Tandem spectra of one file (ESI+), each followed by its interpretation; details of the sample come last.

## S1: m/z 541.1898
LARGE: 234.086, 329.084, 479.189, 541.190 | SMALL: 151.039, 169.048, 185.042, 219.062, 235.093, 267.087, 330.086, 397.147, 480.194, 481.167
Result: C23H34NaO13+; most likely C23H34O13 as [M+Na]+. No structure assigned. Likely class: Saccharolipids. Eluted at 126 s.
Peak assignments: 151.039 C8H7O3+ | 169.048 C6H10NaO4+ | 185.042 C6H10NaO5+ | 219.062 C10H12NaO4+ | 235.093 C11H16NaO4+ | 267.087 C13H15O6+ | 479.189 C22H32NaO10+ (CH2O3 lost) | 481.167 C21H30NaO11+ (C2H4O2 lost) | 541.190 C23H34NaO13+ (precursor)
Structure candidates for C23H34O13 [M+Na]+, most likely first: COc1cc(CCCO)cc(OC)c1OC1OC(COC(=O)CC(C)(O)CC(=O)O)C(O)C(O)C1O (in silico) (0.21) | something else (0.79)

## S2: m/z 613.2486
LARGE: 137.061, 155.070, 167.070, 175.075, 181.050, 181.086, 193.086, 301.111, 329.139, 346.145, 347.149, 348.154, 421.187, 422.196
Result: C29H41O14+; most likely C29H40O14 as [M+H]+. No structure assigned. Likely class: 2-arylbenzofuran flavonoids. Eluted at 129 s.
Peak assignments: 155.070 C8H11O3+ | 167.070 C9H11O3+ | 175.075 C11H11O2+ | 181.050 C9H9O4+ | 181.086 C10H13O3+ | 193.086 C11H13O3+ | 301.111 C10H21O10+ | 329.139 C19H21O5+ | 347.149 C19H23O6+ | 421.187 C22H29O8+

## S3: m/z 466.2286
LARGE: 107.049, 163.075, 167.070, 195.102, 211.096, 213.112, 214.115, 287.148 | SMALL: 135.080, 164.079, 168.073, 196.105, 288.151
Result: C20H36NO11+; most likely C20H32O11 as [M+NH4]+. No structure assigned. Eluted at 118 s.
Peak assignments: 107.049 C7H7O+ | 135.080 C9H11O+ | 163.075 C10H11O2+ | 167.070 C9H11O3+ | 195.102 C11H15O3+ | 211.096 C11H15O4+ | 213.112 C11H17O4+ | 287.148 C14H23O6+
Structure candidates for C20H32O11 [M+NH4]+, most likely first: COc1cc(CCCO)cc(OC)c1OC(CO)COC1OC(CO)C(O)C(O)C1O (in silico) (0.14) | COc1cc(OC(CO)COC2OC(CO)C(O)C(O)C2O)c(OC)cc1CCCO (0.06) | something else (0.80)

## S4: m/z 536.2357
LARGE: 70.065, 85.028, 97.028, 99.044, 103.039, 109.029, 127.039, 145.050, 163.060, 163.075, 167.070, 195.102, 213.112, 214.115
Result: C23H38NO13+; most likely C23H34O13 as [M+NH4]+. No structure assigned. Eluted at 127 s.
Peak assignments: 85.028 C4H5O2+ | 97.028 C5H5O2+ | 99.044 C5H7O2+ | 103.039 C4H7O3+ | 109.029 C6H5O2+ | 127.039 C6H7O3+ | 145.050 C6H9O4+ | 163.060 C6H11O5+ | 163.075 C10H11O2+ | 167.070 C9H11O3+ | 195.102 C11H15O3+ | 213.112 C11H17O4+

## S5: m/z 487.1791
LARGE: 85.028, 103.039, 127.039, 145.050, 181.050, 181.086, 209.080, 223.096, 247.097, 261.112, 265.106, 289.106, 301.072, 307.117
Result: The ion is C22H31O12+. Eluted at 114 s.
Peak assignments: 85.028 C4H5O2+ | 103.039 C4H7O3+ | 127.039 C6H7O3+ | 145.050 C6H9O4+ | 181.050 C9H9O4+ | 181.086 C10H13O3+ | 209.080 C11H13O4+ | 223.096 C12H15O4+ | 247.097 C14H15O4+ | 261.112 C15H17O4+ | 265.106 C14H17O5+ | 289.106 C16H17O5+ | 307.117 C16H19O6+

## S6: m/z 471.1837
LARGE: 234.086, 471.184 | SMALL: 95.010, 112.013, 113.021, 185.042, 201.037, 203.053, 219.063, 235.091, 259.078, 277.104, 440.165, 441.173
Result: C20H32NaO11+; most likely C20H32O11 as [M+Na]+. No structure assigned. Likely class: Benzene and substituted derivatives. Eluted at 117 s.
Peak assignments: 95.010 C3H4NaO2+ | 113.021 C3H6NaO3+ | 185.042 C6H10NaO5+ | 201.037 C6H10NaO6+ | 203.053 C6H12NaO6+ | 219.063 C10H12NaO4+ | 259.078 C9H16NaO7+ | 277.104 C13H18NaO5+ | 441.173 C19H30NaO10+ (CH2O lost) | 471.184 C20H32NaO11+ (precursor)
Structure candidates for C20H32O11 [M+Na]+, most likely first: COc1cc(CCCO)cc(OC)c1OC(CO)COC1OC(CO)C(O)C(O)C1O (in silico) (0.19) | COc1cc(OC(CO)COC2OC(CO)C(O)C(O)C2O)c(OC)cc1CCCO (0.13) | something else (0.68)

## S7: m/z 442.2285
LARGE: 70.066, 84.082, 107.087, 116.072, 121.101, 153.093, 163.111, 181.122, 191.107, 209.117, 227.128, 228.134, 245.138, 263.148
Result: C18H36NO11+; most likely C18H32O11 as [M+NH4]+. No structure assigned. Eluted at 124 s.
Peak assignments: 107.087 C8H11+ | 121.101 C9H13+ | 163.111 C11H15O+ | 181.122 C11H17O2+ | 191.107 C12H15O2+ | 209.117 C12H17O3+ | 227.128 C12H19O4+ | 245.138 C12H21O5+ | 263.148 C12H23O6+

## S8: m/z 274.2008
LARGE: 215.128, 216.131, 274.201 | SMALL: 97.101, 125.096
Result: C14H28NO4+; most likely C14H28NO4 as [M]+. No structure assigned. Likely class: Organonitrogen compounds. Eluted at 124 s.
Peak assignments: 97.101 C7H13+ | 125.096 C8H13O+ | 215.128 C11H19O4+ (C3H9N lost) | 274.201 C14H28NO4+ (precursor)
Structure candidates for C14H28NO4 [M]+, most likely first: 2-(8-carboxyoctanoyloxy)ethyl-trimethylazanium, C[N+](C)(C)CCOC(=O)CCCCCCCC(=O)O (in silico) (0.21) | something else (0.79)

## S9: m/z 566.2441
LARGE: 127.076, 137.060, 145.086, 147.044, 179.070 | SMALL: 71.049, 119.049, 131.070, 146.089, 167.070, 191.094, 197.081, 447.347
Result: C24H40NO14+; most likely C24H36O14 as [M+NH4]+. No structure assigned. Eluted at 128 s.
Peak assignments: 71.049 C4H7O+ | 119.049 C8H7O+ | 127.076 C7H11O2+ | 131.070 C6H11O3+ | 137.060 C8H9O2+ | 145.086 C7H13O3+ | 147.044 C9H7O2+ | 167.070 C9H11O3+ | 179.070 C10H11O3+ | 197.081 C10H13O4+

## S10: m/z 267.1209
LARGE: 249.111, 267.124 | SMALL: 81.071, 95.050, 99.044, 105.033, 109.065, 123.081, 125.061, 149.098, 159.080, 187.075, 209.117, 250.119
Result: Best ion formula, uncertain: C14H19O5+. Eluted at 111 s.
Peak assignments: 81.071 C6H9+ | 95.050 C6H7O+ | 99.044 C5H7O2+ | 105.033 C7H5O+ | 109.065 C7H9O+ | 123.081 C8H11O+ | 125.061 C7H9O2+ | 159.080 C11H11O+ | 187.075 C12H11O2+ (C2H8O3 lost) | 209.117 C12H17O3+ (C2H2O2 lost) | 249.111 C14H17O4+ (H2O lost) | 267.124 C14H19O5+ (precursor)

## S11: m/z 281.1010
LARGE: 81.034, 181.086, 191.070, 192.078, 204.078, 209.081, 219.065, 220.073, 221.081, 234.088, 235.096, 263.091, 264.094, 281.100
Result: The ion is C14H17O6+. Eluted at 100 s.
Peak assignments: 81.034 C5H5O+ | 181.086 C10H13O3+ | 191.070 C11H11O3+ (C3H6O3 lost) | 209.081 C11H13O4+ (C3H4O2 lost) | 219.065 C12H11O4+ (C2H6O2 lost) | 221.081 C12H13O4+ (C2H4O2 lost) | 235.096 C13H15O4+ (CH2O2 lost) | 263.091 C14H15O5+ (H2O lost) | 281.100 C14H17O6+ (precursor)

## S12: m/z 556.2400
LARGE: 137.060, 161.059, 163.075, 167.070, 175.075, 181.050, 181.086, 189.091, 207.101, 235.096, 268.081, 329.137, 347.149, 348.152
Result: C26H38NO12+; most likely C26H34O12 as [M+NH4]+. No structure assigned. Likely class: 2-arylbenzofuran flavonoids. Eluted at 120 s.
Peak assignments: 137.060 C8H9O2+ | 161.059 C10H9O2+ | 163.075 C10H11O2+ | 167.070 C9H11O3+ | 175.075 C11H11O2+ | 181.050 C9H9O4+ | 181.086 C10H13O3+ | 189.091 C12H13O2+ | 207.101 C12H15O3+ | 235.096 C13H15O4+ | 268.081 C12H14NO6+ | 329.137 C19H21O5+ | 347.149 C19H23O6+

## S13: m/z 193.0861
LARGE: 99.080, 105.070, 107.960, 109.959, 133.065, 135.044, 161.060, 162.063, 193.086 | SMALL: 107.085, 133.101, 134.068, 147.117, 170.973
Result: The ion is C11H13O3+. Eluted at 129 s.
Peak assignments: 105.070 C8H9+ (C3H4O3 lost) | 107.085 C8H11+ (C3H2O3 lost) | 133.065 C9H9O+ (C2H4O2 lost) | 135.044 C8H7O2+ (C3H6O lost) | 161.060 C10H9O2+ (CH4O lost) | 193.086 C11H13O3+ (precursor)

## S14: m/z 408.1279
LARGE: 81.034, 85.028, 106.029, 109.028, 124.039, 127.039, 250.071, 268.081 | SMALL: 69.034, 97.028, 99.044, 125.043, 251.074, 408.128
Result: Level 3: related to the [M+H]+ ion of Poliothrysoside, O=C(OCC1OC(Oc2ccc(O)cc2CO)C(O)C(O)C1O)c1ccccc1, with +N -CH (+0.9952 Da). Likely C19H21NO9, observed as [M+H]+. Treat the relationship as a lead only. Eluted at 116 s.
Peak assignments: 81.034 C5H5O+ | 85.028 C4H5O2+ | 97.028 C5H5O2+ | 106.029 C6H4NO+ | 109.028 C6H5O2+ | 124.039 C6H6NO2+ | 127.039 C6H7O3+ | 250.071 C12H12NO5+ | 268.081 C12H14NO6+ | 408.128 C19H22NO9+ (precursor)

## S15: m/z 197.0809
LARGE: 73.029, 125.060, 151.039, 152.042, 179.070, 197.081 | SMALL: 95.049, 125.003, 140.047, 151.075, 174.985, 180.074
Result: The ion is C10H13O4+. Likely class: Organooxygen compounds. Eluted at 97 s.
Peak assignments: 73.029 C3H5O2+ | 95.049 C6H7O+ | 125.060 C7H9O2+ (C3H4O2 lost) | 151.039 C8H7O3+ (C2H6O lost) | 151.075 C9H11O2+ (CH2O2 lost) | 179.070 C10H11O3+ (H2O lost) | 197.081 C10H13O4+ (precursor)

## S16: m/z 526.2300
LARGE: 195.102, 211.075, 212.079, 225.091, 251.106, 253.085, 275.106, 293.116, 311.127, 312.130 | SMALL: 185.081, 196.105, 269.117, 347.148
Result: C25H36NO11+; most likely C25H32O11 as [M+NH4]+. No structure assigned. Likely class: Diarylheptanoids. Eluted at 106 s.
Peak assignments: 185.081 C9H13O4+ | 195.102 C11H15O3+ | 211.075 C14H11O2+ | 225.091 C15H13O2+ | 251.106 C17H15O2+ | 253.085 C16H13O3+ | 269.117 C17H17O3+ | 275.106 C19H15O2+ | 347.148 C19H23O6+

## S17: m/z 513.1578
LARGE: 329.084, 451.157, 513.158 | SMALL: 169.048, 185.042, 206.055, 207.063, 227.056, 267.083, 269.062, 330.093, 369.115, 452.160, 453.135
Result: C21H30NaO13+; most likely C21H30O13 as [M+Na]+. No structure assigned. Likely class: Saccharolipids. Eluted at 98 s.
Peak assignments: 169.048 C6H10NaO4+ | 185.042 C6H10NaO5+ | 207.063 C9H12NaO4+ | 227.056 C10H11O6+ | 267.083 C11H16NaO6+ | 269.062 C10H14NaO7+ | 451.157 C20H28NaO10+ (CH2O3 lost) | 453.135 C19H26NaO11+ (C2H4O2 lost) | 513.158 C21H30NaO13+ (precursor)
Structure candidates for C21H30O13 [M+Na]+, most likely first: COc1cc(CO)cc(OC)c1OC1OC(COC(=O)CC(C)(O)CC(=O)O)C(O)C(O)C1O (in silico) (0.15) | COc1cc(OC2OC(COC(=O)CC(C)(O)CC(=O)O)C(O)C(O)C2O)cc(OC)c1OC (in silico) (0.06) | something else (0.79)

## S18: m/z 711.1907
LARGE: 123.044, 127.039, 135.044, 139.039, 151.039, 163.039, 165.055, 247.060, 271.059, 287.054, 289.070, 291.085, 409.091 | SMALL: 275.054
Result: C35H35O16+; most likely C35H34O16 as [M+H]+. No structure assigned. Likely class: Flavonoids. Eluted at 113 s.
Peak assignments: 123.044 C7H7O2+ | 127.039 C6H7O3+ | 135.044 C8H7O2+ | 139.039 C7H7O3+ | 151.039 C8H7O3+ | 163.039 C9H7O3+ | 165.055 C9H9O3+ | 247.060 C13H11O5+ | 271.059 C15H11O5+ | 275.054 C14H11O6+ | 287.054 C15H11O6+ | 289.070 C15H13O6+ | 291.085 C15H15O6+ | 409.091 C22H17O8+
Structure candidates for C35H34O16 [M+H]+, most likely first: Oc1cc(O)c2c(c1)OC(c1ccc(O)c(O)c1)C(OC1OCC(O)C(O)C1O)C2c1c(O)cc(O)c2c1OC(c1ccc(O)c(O)c1)C(O)C2 (in silico) (0.16) | Oc1cc(O)c2c(c1)OC(c1ccc(O)c(O)c1)C(O)C2c1c(OC2OCC(O)C(O)C2O)cc(O)c2c1OC(c1ccc(O)c(O)c1)C(O)C2 (0.06) | something else (0.78)

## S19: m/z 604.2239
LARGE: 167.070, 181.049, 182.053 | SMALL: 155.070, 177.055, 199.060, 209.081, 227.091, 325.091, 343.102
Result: C26H38NO15+; most likely C26H34O15 as [M+NH4]+. No structure assigned. Likely class: Tannins. Eluted at 116 s.
Peak assignments: 155.070 C8H11O3+ | 167.070 C9H11O3+ | 177.055 C10H9O3+ | 181.049 C9H9O4+ | 199.060 C9H11O5+ | 209.081 C11H13O4+ | 227.091 C11H15O5+ | 325.091 C15H17O8+ | 343.102 C15H19O9+
Structure candidates for C26H34O15 [M+NH4]+, most likely first: COc1cc(C(=O)OCC2OC(OC(CO)C(O)c3cc(OC)c(O)c(OC)c3)C(O)C(O)C2O)cc(OC)c1O (0.45) | COc1cc(C(=O)OCC2OC(Oc3c(OC)cc(C(O)C(O)CO)cc3OC)C(O)C(O)C2O)cc(OC)c1O (in silico) (0.10) | something else (0.45)

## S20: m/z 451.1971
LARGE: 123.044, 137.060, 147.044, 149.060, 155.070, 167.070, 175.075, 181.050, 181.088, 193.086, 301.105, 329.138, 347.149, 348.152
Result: C23H31O9+; most likely C23H30O9 as [M+H]+. No structure assigned. Eluted at 128 s.
Peak assignments: 123.044 C7H7O2+ | 137.060 C8H9O2+ | 147.044 C9H7O2+ | 149.060 C9H9O2+ | 155.070 C8H11O3+ | 167.070 C9H11O3+ | 175.075 C11H11O2+ | 181.050 C9H9O4+ | 193.086 C11H13O3+ | 301.105 C17H17O5+ | 329.138 C19H21O5+ | 347.149 C19H23O6+

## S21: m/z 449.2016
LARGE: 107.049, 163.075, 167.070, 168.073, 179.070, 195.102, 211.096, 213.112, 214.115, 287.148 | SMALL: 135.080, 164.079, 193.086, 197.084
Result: C20H33O11+; most likely C20H32O11 as [M+H]+. No structure assigned. Eluted at 118 s.
Peak assignments: 107.049 C7H7O+ | 135.080 C9H11O+ | 163.075 C10H11O2+ | 167.070 C9H11O3+ | 179.070 C10H11O3+ | 193.086 C11H13O3+ | 195.102 C11H15O3+ | 211.096 C11H15O4+ | 213.112 C11H17O4+ | 287.148 C14H23O6+
Structure candidates for C20H32O11 [M+H]+, most likely first: COc1cc(CCCO)cc(OC)c1OC(CO)COC1OC(CO)C(O)C(O)C1O (in silico) (0.08) | COc1cc(OC(CO)COC2OC(CO)C(O)C(O)C2O)c(OC)cc1CCCO (0.04) | something else (0.88)

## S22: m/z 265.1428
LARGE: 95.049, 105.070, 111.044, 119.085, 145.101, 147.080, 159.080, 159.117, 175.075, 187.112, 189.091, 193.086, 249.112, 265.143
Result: The ion is C15H21O4+. Eluted at 119 s.
Peak assignments: 95.049 C6H7O+ | 105.070 C8H9+ | 111.044 C6H7O2+ | 119.085 C9H11+ | 145.101 C11H13+ | 147.080 C10H11O+ | 159.080 C11H11O+ | 159.117 C12H15+ | 175.075 C11H11O2+ (C4H10O2 lost) | 187.112 C13H15O+ (C2H6O3 lost) | 189.091 C12H13O2+ (C3H8O2 lost) | 193.086 C11H13O3+ (C4H8O lost) | 249.112 C14H17O4+ (CH4 lost) | 265.143 C15H21O4+ (precursor)

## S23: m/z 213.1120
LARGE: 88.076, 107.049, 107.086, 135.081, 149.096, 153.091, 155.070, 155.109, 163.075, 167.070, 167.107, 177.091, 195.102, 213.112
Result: C11H17O4+; most likely C11H16O4 as [M+H]+. No structure assigned. Likely class: Phenols. Eluted at 119 s.
Peak assignments: 107.049 C7H7O+ | 107.086 C8H11+ | 135.081 C9H11O+ (C2H6O3 lost) | 149.096 C10H13O+ (CH2O2 + H2O lost) | 153.091 C9H13O2+ (C2H4O2 lost) | 155.070 C8H11O3+ (C3H6O lost) | 163.075 C10H11O2+ (CH6O2 lost) | 167.070 C9H11O3+ (C2H6O lost) | 167.107 C10H15O2+ (CH2O2 lost) | 177.091 C11H13O2+ (2 H2O lost) | 195.102 C11H15O3+ (H2O lost) | 213.112 C11H17O4+ (precursor)
Structure candidates for C11H16O4 [M+H]+, most likely first: 4-(3-hydroxypropyl)-2,6-dimethoxyphenol, COc1cc(CCCO)cc(OC)c1O (0.12) | something else (0.88)

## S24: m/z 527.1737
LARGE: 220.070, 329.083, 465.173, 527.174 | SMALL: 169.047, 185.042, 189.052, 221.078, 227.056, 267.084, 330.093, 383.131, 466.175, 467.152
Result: C22H32NaO13+; most likely C22H32O13 as [M+Na]+. No structure assigned. Likely class: Saccharolipids. Eluted at 114 s.
Peak assignments: 169.047 C6H10NaO4+ | 185.042 C6H10NaO5+ | 189.052 C9H10NaO3+ | 221.078 C10H14NaO4+ | 227.056 C10H11O6+ | 329.083 C12H18NaO9+ | 465.173 C21H30NaO10+ (CH2O3 lost) | 467.152 C20H28NaO11+ (C2H4O2 lost) | 527.174 C22H32NaO13+ (precursor)
Structure candidates for C22H32O13 [M+Na]+, most likely first: COc1cc(CCO)cc(OC)c1OC1OC(COC(=O)CC(C)(O)CC(=O)O)C(O)C(O)C1O (in silico) (0.10) | COc1cc(CC(O)CO)ccc1OC1OC(COC(=O)CC(C)(O)CC(=O)O)C(O)C(O)C1O (in silico) (0.04) | something else (0.86)

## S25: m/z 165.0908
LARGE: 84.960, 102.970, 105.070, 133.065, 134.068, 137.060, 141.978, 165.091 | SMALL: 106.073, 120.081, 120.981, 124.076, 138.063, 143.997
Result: The ion is C10H13O2+. Eluted at 105 s.
Peak assignments: 105.070 C8H9+ (C2H4O2 lost) | 133.065 C9H9O+ (CH4O lost) | 137.060 C8H9O2+ (C2H4 lost) | 165.091 C10H13O2+ (precursor)

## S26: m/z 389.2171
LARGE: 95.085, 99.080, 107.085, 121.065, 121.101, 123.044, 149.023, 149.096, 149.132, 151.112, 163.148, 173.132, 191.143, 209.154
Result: C19H33O8+; most likely C19H32O8 as [M+H]+. No structure assigned. Eluted at 130 s.
Peak assignments: 95.085 C7H11+ | 99.080 C6H11O+ | 107.085 C8H11+ | 121.065 C8H9O+ | 121.101 C9H13+ | 123.044 C7H7O2+ | 149.023 C8H5O3+ | 149.096 C10H13O+ | 149.132 C11H17+ | 151.112 C10H15O+ | 163.148 C12H19+ | 173.132 C13H17+ | 191.143 C13H19O+ | 209.154 C13H21O2+

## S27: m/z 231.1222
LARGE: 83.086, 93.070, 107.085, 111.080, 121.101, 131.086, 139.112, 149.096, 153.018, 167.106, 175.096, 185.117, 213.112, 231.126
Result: C11H19O5+; most likely C11H18O5 as [M+H]+. No structure assigned. Eluted at 128 s.
Peak assignments: 83.086 C6H11+ | 93.070 C7H9+ | 107.085 C8H11+ | 111.080 C7H11O+ | 121.101 C9H13+ | 131.086 C10H11+ | 139.112 C9H15O+ (C2H4O4 lost) | 149.096 C10H13O+ (CH6O4 lost) | 167.106 C10H15O2+ (CH2O2 + H2O lost) | 175.096 C8H15O4+ (C3H4O lost) | 185.117 C10H17O3+ (CH2O2 lost) | 213.112 C11H17O4+ (H2O lost)
Structure candidates for C11H18O5 [M+H]+, most likely first: 8-(oxiran-2-ylmethoxy)-8-oxooctanoic acid, O=C(O)CCCCCCC(=O)OCC1CO1 (0.28) | something else (0.72)

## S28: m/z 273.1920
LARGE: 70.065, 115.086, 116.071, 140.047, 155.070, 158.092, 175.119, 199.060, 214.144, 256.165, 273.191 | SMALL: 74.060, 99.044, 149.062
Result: C12H25N4O3+; most likely C12H24N4O3 as [M+H]+. No structure assigned. Likely class: Carboxylic acids and derivatives. Eluted at 97 s.
Peak assignments: 70.065 C4H8N+ | 74.060 C3H8NO+ | 99.044 C5H7O2+ | 115.086 C5H11N2O+ | 116.071 C5H10NO2+ | 155.070 C8H11O3+ | 158.092 C6H12N3O2+ | 175.119 C6H15N4O2+ (C6H10O lost) | 214.144 C11H20NO3+ (CH5N3 lost) | 256.165 C12H22N3O3+ (NH3 lost) | 273.191 C12H25N4O3+ (precursor)

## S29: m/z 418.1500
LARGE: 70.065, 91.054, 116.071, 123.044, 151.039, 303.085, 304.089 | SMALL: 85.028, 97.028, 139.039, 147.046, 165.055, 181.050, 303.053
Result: C21H24NO8+; most likely C21H23NO8 as [M+H]+. No structure assigned. Likely class: Flavonoids. Eluted at 97 s.
Peak assignments: 70.065 C4H8N+ | 85.028 C4H5O2+ | 91.054 C7H7+ | 97.028 C5H5O2+ | 116.071 C5H10NO2+ | 123.044 C7H7O2+ | 139.039 C7H7O3+ | 151.039 C8H7O3+ | 165.055 C9H9O3+ | 181.050 C9H9O4+ | 303.085 C16H15O6+
Structure candidates for C21H23NO8 [M+H]+, most likely first: O=C(O)C1CCCN1Cc1c(O)cc(O)c2c1OC(c1ccc(O)c(O)c1)C(O)C2 (in silico) (0.17) | something else (0.83)

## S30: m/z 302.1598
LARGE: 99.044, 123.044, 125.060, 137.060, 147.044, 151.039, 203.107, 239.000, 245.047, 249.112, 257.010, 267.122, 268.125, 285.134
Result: C14H24NO6+; most likely C14H20O6 as [M+NH4]+. No structure assigned. Eluted at 126 s.
Peak assignments: 99.044 C5H7O2+ | 123.044 C7H7O2+ | 125.060 C7H9O2+ | 137.060 C8H9O2+ | 147.044 C9H7O2+ | 151.039 C8H7O3+ | 203.107 C13H15O2+ (CH9NO4 lost) | 249.112 C14H17O4+ (2 H2O + NH3 lost) | 267.122 C14H19O5+ (H2O + NH3 lost) | 285.134 C14H21O6+ (NH3 lost)

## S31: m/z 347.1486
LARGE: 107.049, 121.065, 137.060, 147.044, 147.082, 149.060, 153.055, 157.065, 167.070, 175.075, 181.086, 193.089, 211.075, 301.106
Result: C19H23O6+; most likely C19H22O6 as [M+H]+. No structure assigned. Eluted at 120 s.
Peak assignments: 107.049 C7H7O+ | 121.065 C8H9O+ | 137.060 C8H9O2+ | 147.044 C9H7O2+ | 149.060 C9H9O2+ | 153.055 C8H9O3+ | 157.065 C11H9O+ | 167.070 C9H11O3+ | 175.075 C11H11O2+ | 181.086 C10H13O3+ | 211.075 C14H11O2+ | 301.106 C17H17O5+ (C2H6O lost)

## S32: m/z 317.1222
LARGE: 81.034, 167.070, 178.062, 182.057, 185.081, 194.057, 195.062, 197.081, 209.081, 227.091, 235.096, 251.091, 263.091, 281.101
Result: C14H21O8+; most likely C14H20O8 as [M+H]+. No structure assigned. Eluted at 101 s.
Peak assignments: 81.034 C5H5O+ | 167.070 C9H11O3+ | 185.081 C9H13O4+ | 197.081 C10H13O4+ | 209.081 C11H13O4+ | 227.091 C11H15O5+ (C3H6O3 lost) | 235.096 C13H15O4+ (CH6O4 lost) | 251.091 C13H15O5+ (CH6O3 lost) | 263.091 C14H15O5+ (3 H2O lost) | 281.101 C14H17O6+ (2 H2O lost)

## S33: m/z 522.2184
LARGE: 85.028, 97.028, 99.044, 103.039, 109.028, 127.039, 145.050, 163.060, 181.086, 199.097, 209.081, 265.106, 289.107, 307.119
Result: C22H36NO13+; most likely C22H32O13 as [M+NH4]+. No structure assigned. Eluted at 115 s.
Peak assignments: 85.028 C4H5O2+ | 97.028 C5H5O2+ | 99.044 C5H7O2+ | 103.039 C4H7O3+ | 109.028 C6H5O2+ | 127.039 C6H7O3+ | 145.050 C6H9O4+ | 163.060 C6H11O5+ | 181.086 C10H13O3+ | 199.097 C10H15O4+ | 209.081 C11H13O4+ | 265.106 C14H17O5+

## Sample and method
Species: Homo sapiens
Mass spectrometer: Q Exactive
Preparation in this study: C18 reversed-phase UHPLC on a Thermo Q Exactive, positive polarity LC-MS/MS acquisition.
Material: feces
Method: C18 RP-UHPLC, positive mode, Q Exactive
Project: ONR HumanStudy
